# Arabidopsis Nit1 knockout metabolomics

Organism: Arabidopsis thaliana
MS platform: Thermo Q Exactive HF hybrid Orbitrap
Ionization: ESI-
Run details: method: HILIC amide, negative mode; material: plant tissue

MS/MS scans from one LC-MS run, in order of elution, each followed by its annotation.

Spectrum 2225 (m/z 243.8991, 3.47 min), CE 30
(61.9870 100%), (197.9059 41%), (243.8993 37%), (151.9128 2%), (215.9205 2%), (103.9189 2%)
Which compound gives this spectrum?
Not annotated.

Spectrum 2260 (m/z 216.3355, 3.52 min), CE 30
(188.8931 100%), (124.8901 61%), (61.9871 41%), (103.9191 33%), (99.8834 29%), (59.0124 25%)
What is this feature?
No annotation.

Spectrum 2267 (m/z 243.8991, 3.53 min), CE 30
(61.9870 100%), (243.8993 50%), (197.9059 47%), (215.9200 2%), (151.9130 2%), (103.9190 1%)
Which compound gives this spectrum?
No annotation.

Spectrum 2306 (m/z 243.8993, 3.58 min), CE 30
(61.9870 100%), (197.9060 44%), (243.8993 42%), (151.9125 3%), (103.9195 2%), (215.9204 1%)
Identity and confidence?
Unknown.

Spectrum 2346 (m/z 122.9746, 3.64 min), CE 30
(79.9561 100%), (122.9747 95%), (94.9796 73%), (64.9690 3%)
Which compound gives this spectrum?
Likely formula C2H4O4S ([M-H]-, ion C2H3O4S-). Likely class: Organic sulfonic acids and derivatives.
Possible structures for C2H4O4S [M-H]- (probability): Sulfoacetaldehyde, O=CCS(=O)(=O)O, p=0.39; oxirane-2-sulfonic acid, O=S(=O)(O)C1CO1, p=0.04; not listed, p=0.57
Assigned peaks: 122.9747: C2H3O4S- precursor; 94.9796: CH3O3S- (CO lost)

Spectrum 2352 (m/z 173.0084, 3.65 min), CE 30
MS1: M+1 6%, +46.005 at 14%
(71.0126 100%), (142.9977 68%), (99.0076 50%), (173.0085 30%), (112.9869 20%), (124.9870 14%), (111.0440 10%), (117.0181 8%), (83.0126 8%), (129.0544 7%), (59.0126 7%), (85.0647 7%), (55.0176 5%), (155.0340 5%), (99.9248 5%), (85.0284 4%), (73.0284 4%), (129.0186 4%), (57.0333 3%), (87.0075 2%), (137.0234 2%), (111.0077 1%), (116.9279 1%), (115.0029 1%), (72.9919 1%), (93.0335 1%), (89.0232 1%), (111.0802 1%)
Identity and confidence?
Putatively Dehydroascorbic acid (C6H6O6, [M-H]-): O=C1OC(C(O)CO)C(=O)C1=O. Compound class: Organoheterocyclic compounds > Lactones.
Assigned peaks: 173.0085: C6H5O6- precursor; 142.9977: C5H3O5- (CH2O lost); 129.0186: C5H5O4- (CO2 lost); 115.0029: C4H3O4- (C2H2O2 lost); 112.9869: C4HO4- from *C1OC(=O)C(=O)C1=O; 111.0077: C5H3O3- (CH2O3 lost); 99.0076: C4H3O3- (C2H2O3 lost); 87.0075: C3H3O3- (C3H2O3 lost); 85.0284: C4H5O2- (C2O4 lost); 83.0126: C4H3O2- (C2H2O4 lost); 73.0284: C3H5O2- (C3O4 lost); 72.9919: C2HO3- (C4H4O3 lost); 71.0126: C3H3O2- (C3H2O4 lost); 59.0126: C2H3O2- acetate or sugar cross-ring ion; 57.0333: C3H5O- (C3O5 lost); 55.0176: C3H3O- (C3H2O5 lost)

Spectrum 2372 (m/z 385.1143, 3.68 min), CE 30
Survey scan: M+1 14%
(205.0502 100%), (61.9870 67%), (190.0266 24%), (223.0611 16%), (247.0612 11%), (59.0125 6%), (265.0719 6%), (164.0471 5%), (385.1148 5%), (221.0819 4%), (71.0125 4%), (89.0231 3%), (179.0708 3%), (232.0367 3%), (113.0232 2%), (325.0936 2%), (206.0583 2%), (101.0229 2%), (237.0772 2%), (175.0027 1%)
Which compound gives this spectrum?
The ion is C17H21O10-. Likely class: Cinnamic acids and derivatives.
Assigned peaks: 385.1148: C17H21O10- precursor; 205.0502: C11H9O4- (C6H12O6 lost); 190.0266: C10H6O4-•; 71.0125: C3H3O2-; 59.0125: C2H3O2-

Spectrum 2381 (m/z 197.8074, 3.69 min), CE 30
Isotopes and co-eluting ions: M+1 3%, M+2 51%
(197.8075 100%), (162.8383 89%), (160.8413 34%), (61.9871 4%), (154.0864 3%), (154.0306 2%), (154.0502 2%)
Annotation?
Unknown.

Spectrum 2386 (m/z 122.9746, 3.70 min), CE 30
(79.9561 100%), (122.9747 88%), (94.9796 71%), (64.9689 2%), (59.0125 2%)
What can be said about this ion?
Likely formula C2H4O4S ([M-H]-, ion C2H3O4S-). Likely class: Organic sulfonic acids and derivatives.
Possible structures for C2H4O4S [M-H]- (probability): Sulfoacetaldehyde, O=CCS(=O)(=O)O, p=0.39; oxirane-2-sulfonic acid, O=S(=O)(O)C1CO1, p=0.04; not listed, p=0.57
Assigned peaks: 122.9747: C2H3O4S- precursor; 94.9796: CH3O3S- (CO lost)

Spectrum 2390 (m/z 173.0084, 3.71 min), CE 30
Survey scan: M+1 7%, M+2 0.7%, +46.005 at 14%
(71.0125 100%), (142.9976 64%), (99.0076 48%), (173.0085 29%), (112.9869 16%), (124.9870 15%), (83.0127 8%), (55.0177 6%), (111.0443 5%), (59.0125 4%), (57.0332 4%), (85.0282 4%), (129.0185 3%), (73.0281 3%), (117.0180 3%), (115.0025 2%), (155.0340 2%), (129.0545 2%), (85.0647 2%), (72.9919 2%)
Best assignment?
[M-H]- of Dehydroascorbic acid (C6H6O6); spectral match. O=C1OC(C(O)CO)C(=O)C1=O. Compound class: Lactones.
Assigned peaks: 173.0085: C6H5O6- precursor; 142.9976: C5H3O5- (CH2O lost); 129.0185: C5H5O4- (CO2 lost); 115.0025: C4H3O4- (C2H2O2 lost); 112.9869: C4HO4- from *C1OC(=O)C(=O)C1=O; 99.0076: C4H3O3- (C2H2O3 lost); 85.0282: C4H5O2- (C2O4 lost); 83.0127: C4H3O2- (C2H2O4 lost); 73.0281: C3H5O2- (C3O4 lost); 72.9919: C2HO3- (C4H4O3 lost); 71.0125: C3H3O2- (C3H2O4 lost); 59.0125: C2H3O2- acetate or sugar cross-ring ion; 57.0332: C3H5O- (C3O5 lost); 55.0177: C3H3O- (C3H2O5 lost)

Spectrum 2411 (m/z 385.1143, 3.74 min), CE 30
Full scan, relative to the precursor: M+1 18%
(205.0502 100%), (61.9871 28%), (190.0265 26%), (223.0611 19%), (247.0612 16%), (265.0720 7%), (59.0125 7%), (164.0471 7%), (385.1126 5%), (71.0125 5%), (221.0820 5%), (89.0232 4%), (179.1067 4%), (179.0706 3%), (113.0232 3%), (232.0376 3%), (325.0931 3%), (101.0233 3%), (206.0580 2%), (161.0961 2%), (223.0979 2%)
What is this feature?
The ion is C17H21O10-. Likely class: Cinnamic acids and derivatives.
Assigned peaks: 385.1126: C17H21O10- precursor; 205.0502: C11H9O4- (C6H12O6 lost); 190.0265: C10H6O4-•; 89.0232: C3H5O3-; 71.0125: C3H3O2-; 59.0125: C2H3O2-

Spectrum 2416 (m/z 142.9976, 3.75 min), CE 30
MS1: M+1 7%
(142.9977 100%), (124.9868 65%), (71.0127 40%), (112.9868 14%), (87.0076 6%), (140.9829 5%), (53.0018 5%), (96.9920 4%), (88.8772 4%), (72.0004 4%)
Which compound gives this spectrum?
The ion is C5H3O5-.
Assigned peaks: 142.9977: C5H3O5- precursor; 112.9868: C4HO4- (CH2O lost); 96.9920: C4HO3- (CH2O2 lost); 87.0076: C3H3O3- (C2O2 lost); 71.0127: C3H3O2- (C2O3 lost); 53.0018: C3HO- (C2H2O4 lost)

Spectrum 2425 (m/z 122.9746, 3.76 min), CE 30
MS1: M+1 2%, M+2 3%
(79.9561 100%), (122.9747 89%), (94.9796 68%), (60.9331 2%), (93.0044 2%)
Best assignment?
Likely formula C2H4O4S ([M-H]-, ion C2H3O4S-). Likely class: Organic sulfonic acids and derivatives.
Possible structures for C2H4O4S [M-H]- (probability): Sulfoacetaldehyde, O=CCS(=O)(=O)O, p=0.48; oxirane-2-sulfonic acid, O=S(=O)(O)C1CO1, p=0.04; not listed, p=0.48
Assigned peaks: 122.9747: C2H3O4S- precursor; 94.9796: CH3O3S- (CO lost)

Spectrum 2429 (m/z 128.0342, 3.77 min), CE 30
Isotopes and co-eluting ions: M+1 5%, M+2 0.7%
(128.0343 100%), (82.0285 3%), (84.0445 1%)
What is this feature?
The ion is C5H6NO3-. Likely class: Carboxylic acids and derivatives.
Assigned peaks: 128.0343: C5H6NO3- precursor; 84.0445: C4H6NO- (CO2 lost); 82.0285: C4H4NO- (CH2O2 lost)

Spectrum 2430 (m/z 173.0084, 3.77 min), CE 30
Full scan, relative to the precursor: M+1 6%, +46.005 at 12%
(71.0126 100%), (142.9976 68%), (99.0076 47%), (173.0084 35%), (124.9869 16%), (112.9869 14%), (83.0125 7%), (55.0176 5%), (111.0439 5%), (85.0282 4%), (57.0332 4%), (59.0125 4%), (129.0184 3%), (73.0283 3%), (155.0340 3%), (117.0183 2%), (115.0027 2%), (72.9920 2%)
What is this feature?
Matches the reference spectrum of Dehydroascorbic acid. Formula C6H6O6, ion [M-H]-, structure O=C1OC(C(O)CO)C(=O)C1=O. (Lactones).
Assigned peaks: 173.0084: C6H5O6- precursor; 142.9976: C5H3O5- (CH2O lost); 129.0184: C5H5O4- (CO2 lost); 115.0027: C4H3O4- (C2H2O2 lost); 112.9869: C4HO4- from *C1OC(=O)C(=O)C1=O; 99.0076: C4H3O3- (C2H2O3 lost); 85.0282: C4H5O2- (C2O4 lost); 83.0125: C4H3O2- (C2H2O4 lost); 73.0283: C3H5O2- (C3O4 lost); 72.9920: C2HO3- (C4H4O3 lost); 71.0126: C3H3O2- (C3H2O4 lost); 59.0125: C2H3O2- acetate or sugar cross-ring ion; 57.0332: C3H5O- (C3O5 lost); 55.0176: C3H3O- (C3H2O5 lost)

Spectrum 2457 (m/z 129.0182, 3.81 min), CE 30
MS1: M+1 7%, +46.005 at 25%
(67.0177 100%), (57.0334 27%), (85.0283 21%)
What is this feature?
The ion is C5H5O4-.
Assigned peaks: 85.0283: C4H5O2- (CO2 lost); 67.0177: C4H3O- (CH2O3 lost); 57.0334: C3H5O- (C2O3 lost)

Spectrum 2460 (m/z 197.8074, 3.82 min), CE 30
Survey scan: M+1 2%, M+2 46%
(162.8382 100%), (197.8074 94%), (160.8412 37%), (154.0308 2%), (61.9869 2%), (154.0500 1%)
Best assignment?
No annotation.

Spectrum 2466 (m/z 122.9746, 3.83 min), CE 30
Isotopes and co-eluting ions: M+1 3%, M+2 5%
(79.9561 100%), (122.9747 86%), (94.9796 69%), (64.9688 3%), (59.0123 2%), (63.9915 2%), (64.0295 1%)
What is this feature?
Likely formula C2H4O4S ([M-H]-, ion C2H3O4S-). Likely class: Organic sulfonic acids and derivatives.
Possible structures for C2H4O4S [M-H]- (probability): Sulfoacetaldehyde, O=CCS(=O)(=O)O, p=0.39; oxirane-2-sulfonic acid, O=S(=O)(O)C1CO1, p=0.04; not listed, p=0.57
Assigned peaks: 122.9747: C2H3O4S- precursor; 94.9796: CH3O3S- (CO lost)

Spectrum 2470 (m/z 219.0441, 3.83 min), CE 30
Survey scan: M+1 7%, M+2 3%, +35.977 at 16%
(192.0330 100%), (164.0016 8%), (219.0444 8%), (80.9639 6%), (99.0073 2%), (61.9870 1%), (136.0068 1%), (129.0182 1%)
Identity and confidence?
Ion C7H11N2O4S-; neutral C7H12N2O4S, RDBE 3; structure open.
Assigned peaks: 219.0444: C7H11N2O4S- precursor; 192.0330: C6H10NO4S- (HCN lost); 164.0016: C4H6NO4S- (C3H5N lost); 80.9639: HO3S- (C7H10N2O lost)

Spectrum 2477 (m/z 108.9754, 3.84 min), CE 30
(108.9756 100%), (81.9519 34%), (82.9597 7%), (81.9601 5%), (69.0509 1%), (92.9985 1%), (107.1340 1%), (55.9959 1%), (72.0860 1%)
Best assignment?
Not annotated.

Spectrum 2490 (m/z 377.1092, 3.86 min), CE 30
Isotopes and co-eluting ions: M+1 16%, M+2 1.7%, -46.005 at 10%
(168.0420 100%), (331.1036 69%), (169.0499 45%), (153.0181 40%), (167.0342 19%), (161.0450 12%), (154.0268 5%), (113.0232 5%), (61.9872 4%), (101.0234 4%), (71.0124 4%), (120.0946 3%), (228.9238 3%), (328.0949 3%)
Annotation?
The ion is C15H21O11-. Likely class: Organooxygen compounds.
Assigned peaks: 169.0499: C8H9O4-; 168.0420: C8H8O4-•; 167.0342: C8H7O4-; 161.0450: C6H9O5-; 153.0181: C7H5O4-; 113.0232: C5H5O3-; 101.0234: C4H5O3-

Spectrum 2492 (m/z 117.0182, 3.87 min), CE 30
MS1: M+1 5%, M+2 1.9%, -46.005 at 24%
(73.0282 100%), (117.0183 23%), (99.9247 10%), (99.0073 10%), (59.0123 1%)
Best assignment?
The ion is C4H5O4-.
Assigned peaks: 117.0183: C4H5O4- precursor; 99.0073: C4H3O3- (H2O lost); 73.0282: C3H5O2- (CO2 lost)
